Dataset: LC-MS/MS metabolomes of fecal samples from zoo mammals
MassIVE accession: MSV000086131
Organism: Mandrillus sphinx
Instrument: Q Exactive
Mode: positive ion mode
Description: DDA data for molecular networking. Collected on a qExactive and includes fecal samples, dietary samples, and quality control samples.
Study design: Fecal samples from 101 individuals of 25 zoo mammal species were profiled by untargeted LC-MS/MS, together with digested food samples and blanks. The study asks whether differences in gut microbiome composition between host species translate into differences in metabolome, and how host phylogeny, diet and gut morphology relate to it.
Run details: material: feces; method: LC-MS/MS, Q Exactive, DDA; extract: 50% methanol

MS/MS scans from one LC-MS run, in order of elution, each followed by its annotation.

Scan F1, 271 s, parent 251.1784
251.1793	100 [C19H23+ precursor]
236.1555	11 [C18H20+•]
223.1478	11 [C17H19+ loss of C2H4]
222.1403	2
210.1399	2
209.1323	19 [C16H17+ loss of C3H6]
208.1242	2
207.1171	2
195.1167	37 [C15H15+ loss of C4H8]
181.1011	17 [C14H13+ loss of C5H10]
171.1169	2 [C13H15+ loss of C6H8]
169.1012	2
167.0858	3 [C13H11+ loss of C6H12]
159.1166	2
157.1009	4 [C12H13+ loss of C7H10]
145.1012	48 [C11H13+]
143.0855	2 [C11H11+]
133.1012	14 [C10H13+]
131.0855	4 [C10H11+]
130.0775	1
129.0704	1
121.1013	1
119.0854	6 [C9H11+]
117.0697	13 [C9H9+]
107.0855	2 [C8H11+]
105.0699	4 [C8H9+]
95.0856	3 [C7H11+]
91.0544	3 [C7H7+]
83.0855	2
81.0698	3 [C6H9+]
67.0545	2
55.0546	2 [C4H7+]
Best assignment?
Ion formula C19H23+; adduct and structure open.

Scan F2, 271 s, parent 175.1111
175.1117	100 [C12H15O+ precursor]
161.0758	4
157.1012	52 [C12H13+ loss of H2O]
152.0707	19
151.9384	3
147.1165	2
145.1011	7 [C11H13+ loss of CH2O]
142.0776	10 [C11H10+•]
135.0226	2
134.0600	15
133.1009	4 [C10H13+ loss of C2H2O]
129.0698	88 [C10H9+ loss of C2H6O]
125.0020	5
119.0858	6 [C9H11+ loss of C3H4O]
117.0698	5 [C9H9+ loss of C3H6O]
115.0542	3
105.0698	3
Which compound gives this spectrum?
Ion formula C12H15O+; adduct and structure open.

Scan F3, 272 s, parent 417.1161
417.1173	88 [C21H21O9+ precursor]
399.1069	100 [C21H19O8+ loss of H2O]
381.0963	31 [C21H17O7+ loss of 2 H2O]
355.0806	86 [C19H15O7+ loss of C2H6O2]
353.1013	3
343.0807	10 [C18H15O7+ loss of C3H6O2]
327.0851	4 [C18H15O6+ loss of C3H6O3]
325.0699	7 [C18H13O6+ loss of C3H8O3]
313.0701	62 [C17H13O6+]
311.0546	5 [C17H11O6+]
299.0548	16 [C16H11O6+]
287.0547	4
What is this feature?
Ion formula C21H21O9+; adduct and structure open.

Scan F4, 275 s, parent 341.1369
341.1400	5 [C20H21O5+ precursor]
323.1273	34 [C20H19O4+ loss of H2O]
311.1275	9 [C19H19O4+ loss of CH2O]
308.1038	12 [C19H16O4+•]
305.1157	4
296.1039	8
292.1088	5
291.1013	84 [C19H15O3+ loss of CH6O2]
283.0957	14 [C17H15O4+ loss of C3H6O]
279.1018	13 [C18H15O3+ loss of C2H6O2]
276.0783	9
271.0964	53 [C16H15O4+ loss of C4H6O]
270.0883	41 [C16H14O4+•]
263.1065	29 [C18H15O2+ loss of C2H6O3]
261.0909	4
259.0751	10 [C18H11O2+ loss of C2H10O3]
256.0721	6
240.0780	6
239.0701	20 [C15H11O3+]
231.0805	8 [C17H11O+]
217.0856	16 [C13H13O3+]
211.0749	7 [C14H11O2+]
199.0754	4 [C13H11O2+]
189.0909	20 [C12H13O2+]
187.0753	40 [C12H11O2+]
179.0706	4 [C10H11O3+]
177.0907	4
177.0544	8 [C10H9O3+]
175.0754	20 [C11H11O2+]
165.0549	4 [C9H9O3+]
163.0751	4 [C10H11O2+]
157.0648	4 [C11H9O+]
151.0757	6 [C9H11O2+]
137.0597	100 [C8H9O2+]
133.0286	4 [C8H5O2+]
71.0492	4
Best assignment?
Ion formula C20H21O5+; adduct and structure open.

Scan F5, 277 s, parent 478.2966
478.2996	32 [C27H44NO4S+ precursor]
437.1858	2
398.3409	37 [C27H44NO+ loss of SO3]
380.3308	100 [C27H42N+ loss of H2O4S]
Identity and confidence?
Ion formula C27H44NO4S+; adduct and structure open.

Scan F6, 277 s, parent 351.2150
351.2152	46 [C20H31O5+ precursor]
333.2050	68 [C20H29O4+ loss of H2O]
315.1950	38 [C20H27O3+ loss of 2 H2O]
305.2107	100 [C19H29O3+ loss of CH2O2]
303.1950	95 [C19H27O3+ loss of CH4O2]
297.1838	13 [C20H25O2+ loss of 3 H2O]
287.2001	73 [C19H27O2+ loss of CH2O2 + H2O]
285.1850	7 [C19H25O2+ loss of CH6O3]
269.1896	89 [C19H25O+ loss of CH6O4]
259.2050	11 [C18H27O+ loss of C2H4O4]
257.1898	43 [C18H25O+ loss of C2H6O4]
251.1794	21 [C19H23+]
245.1893	9 [C17H25O+]
243.1740	6 [C17H23O+]
241.1948	18 [C18H25+]
239.1788	11 [C18H23+]
233.1171	6 [C14H17O3+]
227.1794	19 [C17H23+]
215.1432	6 [C15H19O+]
213.1275	7
199.1481	6 [C15H19+]
195.1168	7
193.1223	6 [C12H17O2+]
187.1114	6 [C13H15O+]
175.1113	8 [C12H15O+]
173.1325	6 [C13H17+]
159.1169	6 [C12H15+]
149.0959	9 [C10H13O+]
147.1167	8 [C11H15+]
145.1012	7 [C11H13+]
121.1012	7 [C9H13+]
119.0858	6 [C9H11+]
109.1012	17 [C8H13+]
107.0855	11 [C8H11+]
95.0855	12 [C7H11+]
81.0699	6 [C6H9+]
Annotation?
Ion formula C20H31O5+; adduct and structure open. Class: Prenol lipids.

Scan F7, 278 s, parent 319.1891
319.1888	17 [C19H27O4+ precursor]
301.2158	6
301.1814	38
301.1515	5
283.1699	14 [C19H23O2+ loss of 2 H2O]
277.1797	4 [C17H25O3+ loss of C2H2O]
273.2205	9
273.1860	9
272.2087	6
255.2113	7
255.1739	28 [C18H23O+ loss of CH2O2 + H2O]
199.1479	5 [C15H19+]
195.1380	20 [C12H19O2+]
177.1274	28 [C12H17O+]
177.0910	5 [C11H13O2+]
171.1167	5 [C13H15+]
161.0964	4 [C11H13O+]
159.1166	16 [C12H15+]
149.1326	7 [C11H17+]
149.0964	9 [C10H13O+]
147.1168	9 [C11H15+]
145.1014	4 [C11H13+]
137.0596	100 [C8H9O2+]
135.1169	19 [C10H15+]
133.1010	14 [C10H13+]
131.0853	7 [C10H11+]
123.1168	5 [C9H15+]
121.1011	13 [C9H13+]
119.0857	10 [C9H11+]
109.1012	7 [C8H13+]
107.0855	6 [C8H11+]
105.0699	4 [C8H9+]
95.0855	10 [C7H11+]
93.0700	5 [C7H9+]
85.0647	9 [C5H9O+]
81.0699	37 [C6H9+]
Identity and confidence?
Ion formula C19H27O4+; adduct and structure open.
Structure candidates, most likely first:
- 3,4,17-trihydroxy-9,10-seconandrost-1,3,5(10)-triene-9-one, Cc1ccc(O)c(O)c1CCC1C(=O)CCC2(C)C(O)CCC12 as [M+H]+: 0.09
- Grifolin B, CC(=CCc1c(O)cc(C)cc1O)CCC=C(C)CCC(=O)O as [M+H]+: 0.06
- Peniginsengin C, CC(=CCC1C(=O)C=C(C)C(O)C1O)CCC=C(C)CCC(=O)O as [M+H-H2O]+: 0.05
- other: 0.80

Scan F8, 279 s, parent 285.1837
285.1857	100 [C19H25O2+ precursor]
267.1749	7 [C19H23O+ loss of H2O]
239.1792	84 [C18H23+ loss of CH2O2]
229.1225	16 [C15H17O2+ loss of C4H8]
215.1061	23 [C14H15O2+ loss of C5H10]
211.1481	43 [C16H19+ loss of C3H6O2]
209.1324	24 [C16H17+ loss of C3H8O2]
203.1064	16 [C13H15O2+ loss of C6H10]
197.1324	21 [C15H17+ loss of C4H8O2]
189.0909	23 [C12H13O2+ loss of C7H12]
183.1165	17 [C14H15+]
177.0915	7 [C11H13O2+]
171.1171	13 [C13H15+]
169.1013	15 [C13H13+]
163.0752	28 [C10H11O2+]
159.1174	6 [C12H15+]
157.1010	22 [C12H13+]
155.0859	9 [C12H11+]
149.0124	5
147.1165	15 [C11H15+]
145.1009	23 [C11H13+]
143.0855	21 [C11H11+]
133.1010	12 [C10H13+]
131.0855	18 [C10H11+]
121.1015	7 [C9H13+]
119.0855	14 [C9H11+]
117.0702	6 [C9H9+]
109.1012	63 [C8H13+]
107.0853	14 [C8H11+]
105.0701	7 [C8H9+]
97.1013	6 [C7H13+]
95.0854	23 [C7H11+]
93.0699	13 [C7H9+]
83.0856	7 [C6H11+]
81.0698	12 [C6H9+]
67.0545	6 [C5H7+]
Annotation?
Ion formula C19H25O2+; adduct and structure open.
